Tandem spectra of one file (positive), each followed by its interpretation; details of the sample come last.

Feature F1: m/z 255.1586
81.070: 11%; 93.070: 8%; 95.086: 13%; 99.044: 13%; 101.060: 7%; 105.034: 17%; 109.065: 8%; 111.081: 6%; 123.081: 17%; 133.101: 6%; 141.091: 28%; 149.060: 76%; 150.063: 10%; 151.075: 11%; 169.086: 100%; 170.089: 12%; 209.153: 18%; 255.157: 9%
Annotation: C14H23O4+; most likely C14H22O4 as [M+H]+. No structure assigned. RT 187 s.

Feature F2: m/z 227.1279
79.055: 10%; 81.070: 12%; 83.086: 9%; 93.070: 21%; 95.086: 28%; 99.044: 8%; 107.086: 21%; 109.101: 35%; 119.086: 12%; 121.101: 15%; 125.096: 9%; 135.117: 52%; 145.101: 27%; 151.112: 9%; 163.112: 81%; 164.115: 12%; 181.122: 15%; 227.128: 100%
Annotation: The ion is C12H19O4+. RT 203 s.

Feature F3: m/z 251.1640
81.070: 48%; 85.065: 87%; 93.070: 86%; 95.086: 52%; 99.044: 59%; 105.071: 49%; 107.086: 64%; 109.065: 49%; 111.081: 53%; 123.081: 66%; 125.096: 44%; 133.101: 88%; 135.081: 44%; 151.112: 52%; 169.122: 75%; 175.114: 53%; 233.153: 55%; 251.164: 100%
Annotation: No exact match. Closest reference: 5-hydroxyculmorin, CC1(C)C(O)CCC2(C)C3C(O)CC2(C)C(O)C31 ([M+H-2H2O]+ 219.1743), shifted by +31.9898 (+O2). Ion formula C15H23O3+. The link is tentative. RT 197 s.

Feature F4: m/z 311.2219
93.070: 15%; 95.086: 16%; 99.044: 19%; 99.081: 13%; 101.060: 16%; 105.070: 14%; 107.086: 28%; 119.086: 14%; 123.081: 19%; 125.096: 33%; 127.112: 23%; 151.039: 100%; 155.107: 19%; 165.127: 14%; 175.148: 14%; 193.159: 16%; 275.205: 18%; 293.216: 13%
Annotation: The ion is C18H31O4+. RT 193 s.

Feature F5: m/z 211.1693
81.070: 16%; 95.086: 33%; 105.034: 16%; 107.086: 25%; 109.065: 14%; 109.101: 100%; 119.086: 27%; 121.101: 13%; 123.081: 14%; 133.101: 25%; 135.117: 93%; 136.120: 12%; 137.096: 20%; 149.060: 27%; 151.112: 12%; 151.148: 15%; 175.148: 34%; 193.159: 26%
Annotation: The ion is C13H23O2+. RT 194 s.

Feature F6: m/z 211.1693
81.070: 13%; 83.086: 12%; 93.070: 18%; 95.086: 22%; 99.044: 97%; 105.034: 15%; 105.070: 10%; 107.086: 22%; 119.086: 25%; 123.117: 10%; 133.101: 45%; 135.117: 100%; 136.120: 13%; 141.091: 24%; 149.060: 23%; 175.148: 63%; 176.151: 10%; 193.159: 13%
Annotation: C13H23O2+; most likely C13H22O2 as [M+H]+. No structure assigned. RT 212 s.

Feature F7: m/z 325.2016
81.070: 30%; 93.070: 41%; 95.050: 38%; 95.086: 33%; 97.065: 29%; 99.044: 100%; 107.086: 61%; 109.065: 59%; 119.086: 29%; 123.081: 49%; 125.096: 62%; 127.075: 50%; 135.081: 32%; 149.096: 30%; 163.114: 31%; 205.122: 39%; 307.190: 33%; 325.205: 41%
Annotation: C18H29O5+; most likely C18H28O5 as [M+H]+. No structure assigned. RT 185 s.
Structure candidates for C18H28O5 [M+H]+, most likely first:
  Hymeglusin, CC(=CC(=O)O)C=C(C)CC(C)CCCCC1OC(=O)C1CO, p=0.09
  CC12CC3OCCCC3OC1CC1OC3CCCOC3CC1O2, p=0.05
  not listed, p=0.86

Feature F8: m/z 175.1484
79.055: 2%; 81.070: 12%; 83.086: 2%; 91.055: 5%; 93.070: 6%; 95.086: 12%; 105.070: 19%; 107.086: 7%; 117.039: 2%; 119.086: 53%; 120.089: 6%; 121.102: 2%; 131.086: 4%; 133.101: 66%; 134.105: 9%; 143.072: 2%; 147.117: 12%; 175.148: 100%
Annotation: The ion is C13H19+. RT 212 s.
Structure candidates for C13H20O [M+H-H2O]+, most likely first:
  2,5,5-trimethyl-1,3,6,7-tetrahydronaphthalen-2-ol, CC1(O)CC=C2C(=CCCC2(C)C)C1, p=0.12
  CC1=CC2=CC(O)CC(C)(C)C2CC1 (in silico), p=0.03
  not listed, p=0.85

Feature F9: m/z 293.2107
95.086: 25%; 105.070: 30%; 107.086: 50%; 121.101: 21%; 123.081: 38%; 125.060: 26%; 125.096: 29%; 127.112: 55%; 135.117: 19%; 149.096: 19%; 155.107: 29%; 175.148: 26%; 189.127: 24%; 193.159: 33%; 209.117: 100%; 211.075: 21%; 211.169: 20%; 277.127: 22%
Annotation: The ion is C18H29O3+. RT 205 s.

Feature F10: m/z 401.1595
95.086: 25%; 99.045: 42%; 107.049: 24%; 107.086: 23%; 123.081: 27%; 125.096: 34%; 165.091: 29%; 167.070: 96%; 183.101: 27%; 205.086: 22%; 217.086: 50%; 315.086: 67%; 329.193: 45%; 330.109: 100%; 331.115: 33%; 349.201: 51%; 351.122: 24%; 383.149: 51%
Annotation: Tentative composition C22H25O7+. RT 206 s.

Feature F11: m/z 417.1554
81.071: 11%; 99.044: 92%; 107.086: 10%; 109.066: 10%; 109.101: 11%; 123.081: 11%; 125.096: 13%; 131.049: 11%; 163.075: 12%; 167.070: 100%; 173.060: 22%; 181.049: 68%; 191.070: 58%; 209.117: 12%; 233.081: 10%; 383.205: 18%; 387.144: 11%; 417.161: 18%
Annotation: The ion is C22H25O8+. RT 216 s.

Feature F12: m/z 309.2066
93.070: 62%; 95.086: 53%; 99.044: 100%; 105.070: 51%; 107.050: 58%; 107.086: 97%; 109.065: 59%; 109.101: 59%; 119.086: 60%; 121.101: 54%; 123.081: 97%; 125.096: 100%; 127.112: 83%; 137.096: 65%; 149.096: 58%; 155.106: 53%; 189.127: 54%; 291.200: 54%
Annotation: The ion is C18H29O4+. RT 196 s.

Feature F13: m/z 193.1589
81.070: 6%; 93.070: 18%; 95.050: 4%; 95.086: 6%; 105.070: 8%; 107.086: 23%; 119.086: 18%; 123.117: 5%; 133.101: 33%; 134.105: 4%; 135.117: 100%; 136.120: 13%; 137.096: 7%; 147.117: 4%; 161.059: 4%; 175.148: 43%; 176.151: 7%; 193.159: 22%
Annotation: C13H21O+; most likely C13H20O as [M+H]+. No structure assigned. RT 217 s.
Structure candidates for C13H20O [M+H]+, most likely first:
  Ionone, CC(=O)C=CC1C(C)=CCCC1(C)C, p=0.10
  1-(3-methyl-6-prop-1-en-2-ylcyclohex-2-en-1-yl)propan-2-one, C=C(C)C1CCC(C)=CC1CC(C)=O, p=0.05
  pseudoionone, CC(=O)C=CC=C(C)CCC=C(C)C, p=0.04
  not listed, p=0.81

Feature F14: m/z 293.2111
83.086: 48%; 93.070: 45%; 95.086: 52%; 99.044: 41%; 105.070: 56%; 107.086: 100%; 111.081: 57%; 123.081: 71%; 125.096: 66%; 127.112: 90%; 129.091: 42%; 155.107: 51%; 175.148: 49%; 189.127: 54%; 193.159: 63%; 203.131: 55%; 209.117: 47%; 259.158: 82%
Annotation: The ion is C18H29O3+. RT 199 s.

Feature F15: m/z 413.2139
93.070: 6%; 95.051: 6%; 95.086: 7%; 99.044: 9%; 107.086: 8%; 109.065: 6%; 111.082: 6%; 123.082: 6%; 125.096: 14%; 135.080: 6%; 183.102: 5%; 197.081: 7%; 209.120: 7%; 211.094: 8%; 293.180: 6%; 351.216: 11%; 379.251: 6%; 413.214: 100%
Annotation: C19H34NaO8+; most likely C19H34O8 as [M+Na]+. No structure assigned. This ion alone may not settle the call. RT 215 s.

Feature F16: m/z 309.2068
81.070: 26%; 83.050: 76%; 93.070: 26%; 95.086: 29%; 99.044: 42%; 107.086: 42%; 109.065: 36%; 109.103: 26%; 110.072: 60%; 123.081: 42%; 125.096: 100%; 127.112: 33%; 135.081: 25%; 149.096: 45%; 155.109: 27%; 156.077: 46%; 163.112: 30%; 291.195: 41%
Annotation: The ion is C18H29O4+. RT 210 s.

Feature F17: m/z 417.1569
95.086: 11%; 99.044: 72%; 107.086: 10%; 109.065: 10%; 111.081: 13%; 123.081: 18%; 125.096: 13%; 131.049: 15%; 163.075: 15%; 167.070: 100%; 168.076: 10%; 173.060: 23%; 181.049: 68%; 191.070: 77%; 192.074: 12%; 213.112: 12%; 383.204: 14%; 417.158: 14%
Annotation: The ion is C22H25O8+. RT 210 s.

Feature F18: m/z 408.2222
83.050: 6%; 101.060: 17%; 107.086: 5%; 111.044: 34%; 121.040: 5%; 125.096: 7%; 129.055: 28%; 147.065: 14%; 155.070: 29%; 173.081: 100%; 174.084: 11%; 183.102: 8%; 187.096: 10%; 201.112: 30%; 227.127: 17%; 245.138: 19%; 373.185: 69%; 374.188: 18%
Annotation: C18H34NO9+; most likely C18H30O9 as [M+NH4]+. No structure assigned. RT 206 s.
Structure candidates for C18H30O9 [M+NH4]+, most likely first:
  O=C(O)CCCCC(=O)OCCCCOC(=O)CCCCC(=O)OCCO (in silico), p=0.13
  not listed, p=0.87

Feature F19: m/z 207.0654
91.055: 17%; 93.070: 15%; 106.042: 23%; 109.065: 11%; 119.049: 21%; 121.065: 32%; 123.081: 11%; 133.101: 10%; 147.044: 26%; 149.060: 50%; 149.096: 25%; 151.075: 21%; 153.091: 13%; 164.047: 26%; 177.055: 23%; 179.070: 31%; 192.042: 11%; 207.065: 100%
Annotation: The ion is C11H11O4+. RT 211 s.

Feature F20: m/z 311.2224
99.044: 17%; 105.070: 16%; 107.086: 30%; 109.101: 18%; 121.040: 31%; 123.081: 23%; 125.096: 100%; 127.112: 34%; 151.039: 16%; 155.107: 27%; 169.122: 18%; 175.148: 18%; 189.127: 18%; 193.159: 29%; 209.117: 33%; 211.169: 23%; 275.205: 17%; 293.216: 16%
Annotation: The ion is C18H31O4+. RT 208 s.

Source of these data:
Organism: Homo sapiens
Instrument: Q Exactive
Preparation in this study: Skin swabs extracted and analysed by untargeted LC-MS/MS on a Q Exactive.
Material: skin swab
Title: MS Person Group 2
